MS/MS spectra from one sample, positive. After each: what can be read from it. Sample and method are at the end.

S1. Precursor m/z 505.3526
STRONG (>40%): m/z 505.3520 [C30H49O6+ precursor] 97.1018 [C7H13+] 67.0551 [C5H7+] 55.0551 [C4H7+] 81.0706 [C6H9+] 125.0964 [C8H13O+] 79.0550 [C6H7+]
MEDIUM (10-40%): m/z 227.1280 [C12H19O4+] 189.1122 [C9H17O4+] 93.0705 [C7H9+] 107.0860 [C8H11+] 83.0862 [C6H11+] 95.0861 [C7H11+] 91.0549 [C7H7+] 261.2218 [C18H29O+] 121.1015 [C9H13+] 195.0031 69.0708 [C5H9+] 105.0704 [C8H9+] 109.1016 [C8H13+] 135.1169 [C10H15+] 119.0858 [C9H11+]
WEAK (<10%): m/z 133.1014 [C10H13+] 131.0858 [C10H11+] 145.1014 [C11H13+] 149.1327 [C11H17+] 487.3420 [C30H47O5+ loss of H2O] 117.0701 [C9H9+]
Composition C30H49O6+; not identified further. Energy setting: 27.5.

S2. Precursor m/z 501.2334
STRONG (>40%): m/z 107.0860 [C8H11+] 147.1170 [C11H15+] 109.1016 [C8H13+] 81.0706 [C6H9+] 135.1170 [C10H15+] 153.1276 [C10H17O+] 217.1591 [C15H21O+] 111.0809 [C7H11O+] 93.0705 [C7H9+] 105.0704 [C8H9+] 125.0964 [C8H13O+] 235.1693 [C15H23O2+] 119.0858 [C9H11+]
MEDIUM (10-40%): m/z 67.0551 [C5H7+] 253.1799 [C15H25O3+] 95.0497 [C6H7O+] 71.0499 [C4H7O+] 189.1640 [C14H21+] 145.1012 [C11H13+] 121.1015 [C9H13+] 483.2221 91.0548 [C7H7+] 133.1013 [C10H13+] 95.0861 [C7H11+] 69.0707 [C5H9+] 131.0856 [C10H11+] 79.0549 [C6H7+] 127.0393 [C6H7O3+]
Level 4: C24H37O11+. Energy setting: 27.5.

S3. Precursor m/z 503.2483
STRONG (>40%): m/z 209.1537 [C13H21O2+]
MEDIUM (10-40%): m/z 165.1276 [C11H17O+] 85.0291 [C4H5O2+] 191.1429 [C13H19O+]
WEAK (<10%): m/z 151.1120 [C10H15O+] 137.0963 [C9H13O+] 121.1014 [C9H13+] 69.0344 [C4H5O+] 107.0859 [C8H11+] 97.0289 [C5H5O2+] 149.0962 [C10H13O+] 149.1326 [C11H17+] 371.2074 81.0342 109.0651 123.0806 127.0391 145.0498 193.1591
C24H39O11+; most likely C24H38O11 as [M+H]+. No structure assigned. Class: Fatty Acyls. Energy setting: 27.5.
Ranked candidates for C24H38O11 [M+H]+: CC1=C(C=CC(C)OC2OC(COC3OCC(O)C(O)C3O)C(O)C(O)C2O)C(C)(C)CC(=O)C1 0.25; CC1=CC(=O)CC(C)(C)C1C=CC(C)OC1OC(COC2OC(CO)C(O)C2O)C(O)C(O)C1O 0.07; CC1=C(C=CC(C)OC2OC(CO)C(O)C(O)C2OC2OCC(O)(CO)C2O)C(C)(C)CC(=O)C1 0.05; 3-Oxo-alpha-ionol 9-[apiosyl-(1->6)-glucoside], CC1=CC(=O)CC(C)(C)C1C=CC(C)OC1OC(COC2OCC(O)(CO)C2O)C(O)C(O)C1O 0.03; none of these 0.60

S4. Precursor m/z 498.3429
STRONG (>40%): m/z 463.3055 [C27H43O6+ loss of H2O + NH3] 269.1749 [C15H25O4+] 81.0706 [C6H9+]
MEDIUM (10-40%): m/z 67.0551 [C5H7+] 93.0705 [C7H9+] 79.0550 [C6H7+] 107.0860 [C8H11+] 95.0863 [C7H11+] 91.0548 [C7H7+] 445.2952 [C27H41O5+ loss of 2 H2O + NH3] 149.1328 [C11H17+] 69.0707 [C5H9+] 131.0859 [C10H11+] 117.0703 [C9H9+] 133.1012 [C10H13+]
WEAK (<10%): m/z 105.0701 [C8H9+] 83.0863 [C6H11+] 55.0551 [C4H7+] 121.1018 [C9H13+] 159.1167 [C12H15+] 195.1384 [C12H19O2+] 97.0652 [C6H9O+] 135.1167 [C10H15+] 57.0343 [C3H5O+] 109.1015 [C8H13+] 119.0857 [C9H11+] 177.1274 [C12H17O+] 111.0808
C27H48NO7+; most likely C27H44O7 as [M+NH4]+. No structure assigned. Energy setting: 27.5.

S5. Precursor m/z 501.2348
STRONG (>40%): m/z 72.0816 [C4H10N+] 136.0758 [C8H10NO+]
MEDIUM (10-40%): m/z 193.0974 [C10H13N2O2+] 221.0922 [C11H13N2O3+] 281.1497 [C14H21N2O4+] 320.1605 [C16H22N3O4+ loss of C9H11NO3]
WEAK (<10%): m/z 55.0551 [C4H7+] 182.0813 [C9H12NO3+] 275.1392 [C15H19N2O3+] 119.0496 [C8H7O+] 70.0660 [C4H8N+] 86.0971 [C5H12N+] 91.0548 [C7H7+] 84.0815 [C5H10N+] 165.0547
C25H33N4O7+; most likely C25H32N4O7 as [M+H]+. No structure assigned. Energy setting: 27.5.
Ranked candidates for C25H32N4O7 [M+H]+: CC(C)C(NC(=O)C(Cc1ccc(O)cc1)NC(=O)CN)C(=O)NC(Cc1ccc(O)cc1)C(=O)O (in silico) 0.22; none of these 0.78

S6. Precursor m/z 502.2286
STRONG (>40%): m/z 114.0554 [C5H8NO2+]
WEAK (<10%): m/z 96.0450 [C5H6NO+] 502.2281 [C23H36NO11+ precursor] 71.0500 [C4H7O+] 69.0343 163.1118 156.0656
The ion is best explained as C23H36NO11+. Energy setting: 27.5.

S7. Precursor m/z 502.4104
STRONG (>40%): m/z 229.1437 [C12H21O4+] 313.2739 [C19H37O3+ loss of C9H19NO3] 67.0551 [C5H7+] 109.1016 [C8H13+] 467.3736 [C28H51O5+ loss of H2O + NH3]
MEDIUM (10-40%): m/z 57.0708 [C4H9+] 173.1176 [C9H17O3+] 71.0864 [C5H11+] 81.0706 [C6H9+] 95.0861 [C7H11+] 57.0344 [C3H5O+] 85.1019 [C6H13+] 83.0862 [C6H11+]
WEAK (<10%): m/z 55.0551 [C4H7+] 155.1069 [C9H15O2+] 119.0862 [C9H11+] 69.0707 91.0549 71.0499 111.0808 59.0500 93.0705 85.0655 123.1173 239.2377 97.1016 137.0964 257.2479
Best ion formula, uncertain: C28H56NO6+. Energy setting: 27.5.

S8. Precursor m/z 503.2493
STRONG (>40%): m/z 191.1432 [C13H19O+] 209.1538 [C13H21O2+] 323.1854 [C18H27O5+ loss of C6H12O6]
MEDIUM (10-40%): m/z 173.1328 [C13H17+] 69.0343 [C4H5O+] 503.2486 [C24H39O11+ precursor] 85.0291 [C4H5O2+] 86.0971 97.0290 [C5H5O2+] 135.0806 [C9H11O+] 107.0860 [C8H11+] 84.0815 109.0652 [C7H9O+] 121.1015 [C9H13+] 149.0963 [C10H13O+] 125.0964 [C8H13O+] 95.0861 [C7H11+] 70.0660 131.0857 [C10H11+]
WEAK (<10%): m/z 133.1014 [C10H13+] 135.1171 [C10H15+] 163.1481 [C12H19+] 485.2399 [C24H37O10+ loss of H2O] 83.0498 [C5H7O+] 86.0607 105.0704 [C8H9+] 305.1751 [C18H25O4+ loss of C6H14O7] 119.0859 [C9H11+]
Formula C24H38O11 ([M+H]+), rings plus double bonds: 6. No structure assigned. Energy setting: 27.5.

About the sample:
Species named by the depositors: Sedum alfredii
Instrument: Q Exactive
Project: Reference metabolome of Sedum alfredii, several tissues, redundant spectra removed
